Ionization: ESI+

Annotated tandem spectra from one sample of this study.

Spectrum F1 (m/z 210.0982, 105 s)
210.0976[100] <C8H12N5O2+ precursor>
195.0746[18] <C7H9N5O2+•>
192.1367[1]
192.1008[6]
192.0639[3] <C8H8N4O2+•>
164.1430[1]
164.1068[1]
164.0699[2]
154.0607[3] <C6H8N3O2+ (loss of C2H4N2)>
150.0906[1]
150.0544[1]
136.0752[1]
126.0659[4] <C5H8N3O+ (loss of C3H4N2O)>
107.0851[1]
Assignment: Likely formula C8H11N5O2 ([M+H]+, ion C8H12N5O2+). Likely class: Imidazopyrimidines. (p = 0.96).
Possible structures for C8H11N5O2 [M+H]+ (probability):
0.08 8-hydroxy-6-imino-1,3,9-trimethylpurin-2-one, Cn1c(=N)c2nc(O)n(C)c2n(C)c1=O
0.06 2-amino-6-methoxy-7,9-dimethylpurin-8-one, COc1nc(N)nc2c1n(C)c(=O)n2C
0.04 8-Aminocaffeine, Cn1c(=O)c2c(nc(N)n2C)n(C)c1=O
0.03 Cn1c(=O)c2c(nc(O)n2C)n(C)c1=N (in silico)
0.79 not listed

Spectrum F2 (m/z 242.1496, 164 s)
242.1493[100] <C11H20N3O3+ precursor>
225.1256[5]
225.0749[3]
224.1627[9]
224.1247[8]
224.0913[13]
207.0985[2]
207.0642[2]
206.1172[2]
206.0796[4]
200.1276[72] <C10H18NO3+ (loss of CH2N2)>
196.1312[2]
196.0958[8] <C10H14NO3+ (loss of CH6N2)>
182.1530[5]
182.1170[24] <C10H16NO2+ (loss of CH4N2O)>
182.0808[7] <C9H12NO3+ (loss of C2H8N2)>
180.1003[2]
179.0697[3]
178.1208[2]
178.0851[5] <C10H12NO2+ (loss of CH8N2O)>
168.1017[3]
166.0847[2]
165.0904[3]
164.1066[13] <C10H14NO+ (loss of CH6N2O2)>
164.0693[3]
150.0907[3]
147.0800[2]
136.0752[2]
124.0757[2]
119.0853[3] <C9H11+>
114.0545[2]
107.0850[2]
100.0754[2]
97.0647[4] <C6H9O+>
93.0697[2]
80.0495[2]
Assignment: Likely formula C11H19N3O3 ([M+H]+, ion C11H20N3O3+). (p = 0.87).
Possible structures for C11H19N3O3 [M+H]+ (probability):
0.06 CC1(O)CC2CNC(=N)NC2(C)C(=O)CC1O
0.04 CC12CC3CNC(=N)NC3(C)C(O)(CC1O)O2
0.90 not listed

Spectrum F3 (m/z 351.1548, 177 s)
351.1545[100] <C17H23N2O6+ precursor>
334.1285[7] <C17H20NO6+ (loss of NH3)>
333.1845[7]
333.1432[25] <C17H21N2O5+ (loss of H2O)>
333.1048[10]
319.1281[41] <C16H19N2O5+ (loss of CH4O)>
316.1174[3] <C17H18NO5+ (loss of H2O + NH3)>
315.1294[6]
315.0925[3]
305.1482[6] <C16H21N2O4+ (loss of CH2O2)>
305.1074[3]
301.1172[9] <C16H17N2O4+ (loss of CH6O2)>
291.1320[5] <C15H19N2O4+ (loss of C2H4O2)>
289.1531[5] <C16H21N2O3+ (loss of CH2O3)>
288.1221[2] <C16H18NO4+ (loss of CH5NO2)>
287.1331[5]
287.0953[3]
273.1212[4] <C12H19NO6+•>
269.1163[3]
260.1161[3]
241.1218[2] <C16H17O2+>
227.1037[3]
201.0904[2] <C13H13O2+>
199.1105[3] <C14H15O+>
185.0954[2] <C13H13O+>
173.0953[3] <C12H13O+>
171.1163[2] <C13H15+>
157.1008[3] <C12H13+>
147.0801[2] <C10H11O+>
145.1009[3]
135.0802[3] <C9H11O+>
133.1009[2]
124.0754[2] <C7H10NO+>
121.0643[2] <C8H9O+>
111.0438[2] <C6H7O2+>
97.0645[3] <C6H9O+>
Assignment: Best ion formula, uncertain: C17H23N2O6+. (p = 0.85)

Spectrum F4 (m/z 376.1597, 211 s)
359.1278[16]
341.1577[17]
341.1222[100] <C16H21O8+ (loss of H2O + NH3)>
341.0843[20]
323.1478[32]
323.1116[93] <C16H19O7+ (loss of 2 H2O + NH3)>
313.1263[35] <C15H21O7+ (loss of CH5NO2)>
305.1377[29]
305.1006[54] <C16H17O6+ (loss of H9NO3)>
299.1111[16] <C14H19O7+ (loss of C2H7NO2)>
295.1165[80] <C15H19O6+ (loss of CH7NO3)>
295.0802[20] <C14H15O7+ (loss of C2H11NO2)>
287.0912[16] <C16H15O5+ (loss of H11NO4)>
281.1012[24] <C14H17O6+ (loss of C2H9NO3)>
277.1415[19]
277.1063[72] <C15H17O5+ (loss of CH9NO4)>
267.1219[20] <C14H19O5+>
263.0905[19] <C14H15O5+>
259.0953[29] <C15H15O4+>
249.1113[33] <C14H17O4+>
236.1484[23] <C10H22NO5+>
235.0953[24] <C13H15O4+>
233.1165[21] <C14H17O3+>
231.1008[31] <C14H15O3+>
217.0859[18] <C13H13O3+>
207.1015[22] <C12H15O3+>
191.1062[16] <C12H15O2+>
189.0898[22] <C12H13O2+>
177.0907[22] <C11H13O2+>
165.0908[16] <C10H13O2+>
163.0749[17] <C10H11O2+>
151.0749[17] <C9H11O2+>
149.0957[15] <C10H13O+>
109.0647[21] <C7H9O+>
99.0437[18] <C5H7O2+>
95.0488[17] <C6H7O+>
Assignment: The ion is C16H26NO9+. (p = 0.99)

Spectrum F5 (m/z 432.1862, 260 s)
415.1585[16] <C19H27O10+ (loss of NH3)>
397.1488[82] <C19H25O9+ (loss of H2O + NH3)>
379.1758[23]
379.1379[100] <C19H23O8+ (loss of 2 H2O + NH3)>
369.1536[35] <C18H25O8+ (loss of CH5NO2)>
361.1650[27]
361.1273[55] <C19H21O7+ (loss of H9NO3)>
351.1431[77] <C18H23O7+ (loss of CH7NO3)>
351.1056[23] <C17H19O8+ (loss of C2H11NO2)>
343.1185[18]
337.1274[24] <C17H21O7+ (loss of C2H9NO3)>
333.1694[17]
333.1322[69] <C18H21O6+ (loss of CH9NO4)>
319.1169[21] <C17H19O6+>
315.1581[20]
315.1213[39] <C18H19O5+>
305.1374[36] <C17H21O5+>
291.1219[27] <C16H19O5+>
289.1423[17] <C17H21O4+>
287.1268[33] <C17H19O4+>
273.1114[17] <C16H17O4+>
259.1321[15] <C16H19O3+>
229.1225[17] <C15H17O2+>
205.0850[17] <C12H13O3+>
189.0906[21] <C12H13O2+>
177.0909[17] <C11H13O2+>
173.0951[18] <C12H13O+>
151.0752[17] <C9H11O2+>
145.1006[16]
123.0801[20] <C8H11O+>
109.0646[22] <C7H9O+>
107.0852[15] <C8H11+>
95.0491[18] <C6H7O+>
89.0595[15] <C4H9O2+>
87.0440[63] <C4H7O2+>
83.0492[20] <C5H7O+>
Assignment: Likely formula C19H26O10 ([M+NH4]+, ion C19H30NO10+). (p = 0.95)

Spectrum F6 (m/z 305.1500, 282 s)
287.1672[5]
287.1337[9]
287.1000[7]
273.1225[3]
259.1290[4]
241.1576[3]
241.1214[3]
217.1208[3]
213.1274[3]
199.1112[4] <C14H15O+>
187.1104[3]
185.0963[3]
182.0809[21] <C9H12NO3+>
173.0958[3]
171.1162[4] <C13H15+>
170.0807[8] <C8H12NO3+>
164.0703[100] <C9H10NO2+>
159.1163[3]
159.0803[3]
157.1007[5] <C12H13+>
152.0703[26] <C8H10NO2+>
145.1007[4]
143.0855[3]
136.0754[64] <C8H10NO+>
135.0804[3]
133.1014[3]
131.0852[3]
124.0754[6] <C7H10NO+>
123.0801[3]
122.0595[3]
119.0854[3]
109.0645[3]
107.0851[3]
105.0698[3]
95.0490[3]
93.0696[3]
Assignment: The ion is C16H21N2O4+. (p = 1.00)

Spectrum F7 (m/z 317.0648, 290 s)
317.0647[100] <C16H13O7+ precursor>
302.0409[85] <C15H10O7+•>
299.1640[1]
299.1324[2]
282.1400[1]
271.1311[1]
229.0877[1]
186.0159[1]
181.0848[1]
173.1319[3]
168.0047[1]
163.0749[2]
153.0909[1]
151.0752[1]
145.1008[1]
135.0800[2]
133.1007[1]
131.0853[1]
123.1164[3]
121.1007[2]
121.0645[2]
119.0850[1]
111.0800[1]
109.1008[1]
109.0646[1]
107.0853[3]
105.0697[1]
95.0852[3]
95.0490[1]
93.0696[3]
83.0854[1]
81.0698[4]
79.0541[1]
Assignment: The ion is C16H13O7+. (p = 1.00)

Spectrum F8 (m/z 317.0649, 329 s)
317.0647[100] <C16H13O7+ precursor>
302.0410[71] <C15H10O7+•>
299.1639[1]
285.1586[1]
186.0157[1]
168.0046[1]
Assignment: The ion is C16H13O7+. (p = 0.99)

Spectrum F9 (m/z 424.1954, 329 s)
407.1691[79] <C21H27O8+ (loss of NH3)>
389.1971[25]
389.1589[100] <C21H25O7+ (loss of H2O + NH3)>
389.1198[13]
371.1862[30]
371.1479[54] <C21H23O6+ (loss of 2 H2O + NH3)>
361.1645[41] <C20H25O6+ (loss of CH5NO2)>
353.1725[18]
353.1396[19]
343.1903[18]
343.1533[64] <C20H23O5+ (loss of CH7NO3)>
329.1373[16] <C19H21O5+ (loss of C2H9NO3)>
327.1580[14] <C20H23O4+ (loss of CH7NO4)>
325.1794[20]
325.1422[34] <C20H21O4+ (loss of CH9NO4)>
317.1737[39] <C19H25O4+>
315.1580[27] <C19H23O4+>
301.1427[18] <C18H21O4+>
299.1629[24] <C19H23O3+>
297.1476[28] <C19H21O3+>
283.1684[14] <C19H23O2+>
283.1319[16] <C18H19O3+>
281.1527[26] <C19H21O2+>
271.1682[17] <C18H23O2+>
269.1526[15] <C18H21O2+>
257.1526[19] <C17H21O2+>
255.1371[17] <C17H19O2+>
253.1579[22] <C18H21O+>
237.1631[15] <C18H21+>
183.1166[15] <C14H15+>
161.0957[15] <C11H13O+>
157.1007[15] <C12H13+>
135.0803[12] <C9H11O+>
107.0854[15] <C8H11+>
105.0698[12] <C8H9+>
95.0489[13] <C6H7O+>
Assignment: Likely formula C21H26O8 ([M+NH4]+, ion C21H30NO8+). (p = 0.92)

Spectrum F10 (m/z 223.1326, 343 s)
223.1319[100] <C13H19O3+ precursor>
205.1219[73] <C13H17O2+ (loss of H2O)>
187.1112[19] <C13H15O+ (loss of 2 H2O)>
181.1219[29]
177.1269[36] <C12H17O+ (loss of CH2O2)>
177.0908[16]
167.0699[16] <C9H11O3+ (loss of C4H8)>
165.0907[23]
163.1114[56] <C11H15O+ (loss of C2H4O2)>
163.0751[13] <C10H11O2+ (loss of C3H8O)>
161.0958[12] <C11H13O+ (loss of C2H6O2)>
159.1166[38]
153.0543[46] <C8H9O3+ (loss of C5H10)>
149.0961[14] <C10H13O+ (loss of C3H6O2)>
149.0592[10] <C9H9O2+ (loss of C4H10O)>
147.0801[17] <C10H11O+ (loss of C3H8O2)>
145.1008[22]
139.0750[10] <C8H11O2+ (loss of C5H8O)>
137.0959[15] <C9H13O+ (loss of C4H6O2)>
135.1164[25] <C10H15+ (loss of C3H4O3)>
135.0802[14] <C9H11O+ (loss of C4H8O2)>
133.1009[12]
131.0854[12] <C10H11+ (loss of C3H8O3)>
125.0958[35] <C8H13O+ (loss of C5H6O2)>
123.0800[18] <C8H11O+>
121.1009[27]
121.0645[13] <C8H9O+>
119.0853[26] <C9H11+>
109.0645[16] <C7H9O+>
107.0853[69] <C8H11+>
105.0697[15] <C8H9+>
97.0282[16] <C5H5O2+>
95.0854[14] <C7H11+>
93.0697[14] <C7H9+>
83.0854[23] <C6H11+>
83.0490[13] <C5H7O+>
Assignment: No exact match. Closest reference: 2-(6-hydroxy-6-methyloctyl)-2H-furan-5-one, CCC(C)(O)CCCCCC1C=CC(=O)O1 ([M+H-H2O]+ 209.1536), shifted by +13.9793 (+O -H2). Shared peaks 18, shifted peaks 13. Ion formula C13H19O3+. The link is tentative.

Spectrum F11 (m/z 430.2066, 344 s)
413.1827[23]
395.1696[100] <C20H27O8+ (loss of H2O + NH3)>
381.1526[17] <C19H25O8+ (loss of CH7NO)>
377.1970[27]
377.1584[81] <C20H25O7+ (loss of 2 H2O + NH3)>
367.1770[32]
359.1871[23]
359.1465[41]
353.1593[27] <C18H25O7+ (loss of C2H7NO2)>
349.1637[61] <C19H25O6+ (loss of CH7NO3)>
349.1265[22] <C18H21O7+ (loss of C2H11NO2)>
335.1484[30] <C18H23O6+ (loss of C2H9NO3)>
331.1898[18]
331.1528[57] <C19H23O5+ (loss of CH9NO4)>
317.1373[25] <C18H21O5+>
313.1427[29] <C19H21O4+>
307.1530[20] <C17H23O5+>
303.1580[29] <C18H23O4+>
289.1426[22] <C17H21O4+>
285.1476[28] <C18H21O3+>
271.1319[21] <C17H19O3+>
203.1064[17] <C13H15O2+>
177.0908[18] <C11H13O2+>
173.0960[17] <C12H13O+>
165.0906[20] <C10H13O2+>
161.0959[19] <C11H13O+>
151.0751[17] <C9H11O2+>
135.0800[22] <C9H11O+>
123.0803[23] <C8H11O+>
121.1009[18]
119.0851[17] <C9H11+>
109.0646[22] <C7H9O+>
107.0853[22] <C8H11+>
95.0491[20] <C6H7O+>
93.0696[17] <C7H9+>
83.0491[19] <C5H7O+>
Assignment: Likely formula C20H28O9 ([M+NH4]+, ion C20H32NO9+). (p = 0.95)

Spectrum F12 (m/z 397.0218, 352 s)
397.0213[14] <C16H13O10S+ precursor>
380.1773[1]
362.1663[2]
333.1686[1]
317.0645[100] <C16H13O7+ (loss of SO3)>
316.0567[7]
315.1577[1]
302.0409[48] <C15H10O7+•>
301.0331[2]
289.0702[1]
Assignment: The ion is C16H13O10S+. Likely class: Flavonoids. (p = 1.00)

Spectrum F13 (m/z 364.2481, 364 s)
364.2478[100] <C21H34NO4+ precursor>
347.1862[4]
347.1484[7]
346.2372[4] <C21H32NO3+ (loss of H2O)>
346.2012[2]
346.1684[3]
329.1747[4]
329.1375[5]
328.1569[2]
311.1267[2]
301.1425[3]
300.1629[2]
283.1321[3]
255.1375[2]
241.1216[2]
229.1591[2] <C16H21O+>
211.1477[3]
208.1331[4] <C12H18NO2+>
207.1009[4] <C12H15O3+>
190.1222[19] <C12H16NO+>
189.1270[3] <C13H17O+>
179.1063[10] <C11H15O2+>
171.1164[12] <C13H15+>
161.0958[3] <C11H13O+>
157.1010[2] <C12H13+>
145.1009[2]
143.0849[2] <C11H11+>
140.1430[14] <C9H18N+>
133.1011[4]
123.0803[2] <C8H11O+>
119.0853[2] <C9H11+>
109.0644[2] <C7H9O+>
107.0852[3] <C8H11+>
105.0697[8] <C8H9+>
100.0755[8] <C5H10NO+>
85.0647[2] <C5H9O+>
Assignment: Best ion formula, uncertain: C21H34NO4+. (p = 0.77)

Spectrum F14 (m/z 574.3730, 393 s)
574.3749[56] <C33H52NO7+ precursor>
556.3618[12] <C33H50NO6+ (loss of H2O)>
539.2066[3]
306.2417[17] <C19H32NO2+>
255.0814[3]
207.1009[5] <C12H15O3+>
203.9641[3]
201.0903[3]
166.1223[100] <C10H16NO+>
149.0952[4] <C10H13O+>
145.1008[3]
131.0698[3]
125.0590[3]
123.0798[3]
121.1003[4]
119.0854[4] <C9H11+>
109.1011[4] <C8H13+>
107.0849[5] <C8H11+>
107.0501[4]
95.0853[7] <C7H11+>
95.0490[4] <C6H7O+>
93.0696[4]
91.0537[4]
85.9659[2]
83.0491[3]
81.0697[4]
Assignment: Best ion formula, uncertain: C33H52NO7+. (p = 0.63)

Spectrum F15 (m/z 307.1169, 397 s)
307.1164[19] <C16H19O6+ precursor>
289.1787[5]
289.1418[4]
289.1063[42] <C16H17O5+ (loss of H2O)>
271.1684[3]
271.1320[2]
261.1478[2]
243.1372[3]
231.1374[2]
229.1577[2]
217.0492[100] <C12H9O4+ (loss of C4H10O2)>
213.1270[3]
207.1367[3]
201.1272[2]
189.1266[3]
187.1113[2]
185.1319[2]
173.0958[2]
171.1163[2]
159.1166[2]
155.1062[5] <C9H15O2+>
151.0750[6] <C9H11O2+>
145.1007[3]
137.0958[2]
133.1008[2]
123.0801[2]
119.0852[3]
113.0957[2]
109.1009[3]
109.0646[3]
107.0852[2]
105.0698[2]
99.0438[2]
97.0646[2]
95.0853[2]
81.0698[2]
Assignment: The ion is C16H19O6+. (p = 1.00)

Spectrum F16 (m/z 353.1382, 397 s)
338.1154[4]
336.1863[4]
336.1500[6]
335.1846[7]
335.1456[5]
321.1110[26] <C20H17O4+ (loss of CH4O)>
318.1763[4]
318.1399[4]
317.1734[6]
306.0868[8]
303.0997[7] <C20H15O3+ (loss of CH6O2)>
293.1159[100] <C19H17O3+ (loss of C2H4O2)>
289.1421[5]
289.0844[15] <C19H13O3+ (loss of C2H8O2)>
278.0928[4]
275.1036[5]
274.0614[6]
271.1685[4]
271.0740[9] <C19H11O2+ (loss of C2H10O3)>
261.0900[21] <C18H13O2+ (loss of C3H8O3)>
243.0800[8] <C18H11O+>
233.0957[12] <C17H13O+>
219.0804[7] <C16H11O+>
163.1114[3]
149.0955[4]
145.1007[4]
135.0800[4]
133.1007[4]
123.0799[5] <C8H11O+>
121.1006[4]
119.0854[5] <C9H11+>
109.0646[4] <C7H9O+>
107.0852[5] <C8H11+>
95.0853[4]
93.0698[4] <C7H9+>
81.0698[4]
Assignment: The ion is C21H21O5+. (p = 0.95)

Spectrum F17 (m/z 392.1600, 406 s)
375.2171[14]
375.1799[82]
375.1415[21]
374.1984[25]
374.1541[18]
357.2060[17]
357.1696[67]
357.1312[19]
339.1954[16]
339.1581[20] <C19H21N3O3+•>
329.1743[32]
329.1372[17] <C17H19N3O4+•>
315.1581[13]
311.1628[37]
269.1534[13]
245.0915[62] <C13H13N2O3+>
227.0828[25]
217.0971[24] <C12H13N2O2+>
202.0860[38] <C12H12NO2+>
201.1018[17] <C12H13N2O+>
199.0865[13] <C12H11N2O+>
189.1020[100] <C11H13N2O+>
172.0753[18] <C11H10NO+>
160.0753[96] <C10H10NO+>
158.0595[26] <C10H8NO+>
157.1008[13] <C12H13+>
149.0230[14] <C8H5O3+>
145.1012[14]
130.0647[30] <C9H8N+>
121.1010[14]
119.0852[13] <C9H11+>
109.0645[13] <C7H9O+>
107.0855[13] <C8H11+>
105.0694[13] <C8H9+>
95.0852[17] <C7H11+>
81.0699[15] <C6H9+>
Assignment: Likely formula C22H21N3O4 ([M+H]+, ion C22H22N3O4+). (p = 0.97).
Possible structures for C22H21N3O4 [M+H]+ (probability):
0.22 N#CCCOc1ccc(C2OC(c3c[nH]c4ccccc34)C(=O)NC2CO)cc1
0.78 not listed

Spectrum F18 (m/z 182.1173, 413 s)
182.1171[12] <C10H16NO2+ precursor>
150.0912[100] <C9H12NO+ (loss of CH4O)>
122.0963[6] <C8H12N+ (loss of C2H4O2)>
107.0728[2]
105.0694[1]
Assignment: Likely formula C10H15NO2 ([M+H]+, ion C10H16NO2+). Likely class: Pyridines and derivatives. (p = 0.94)
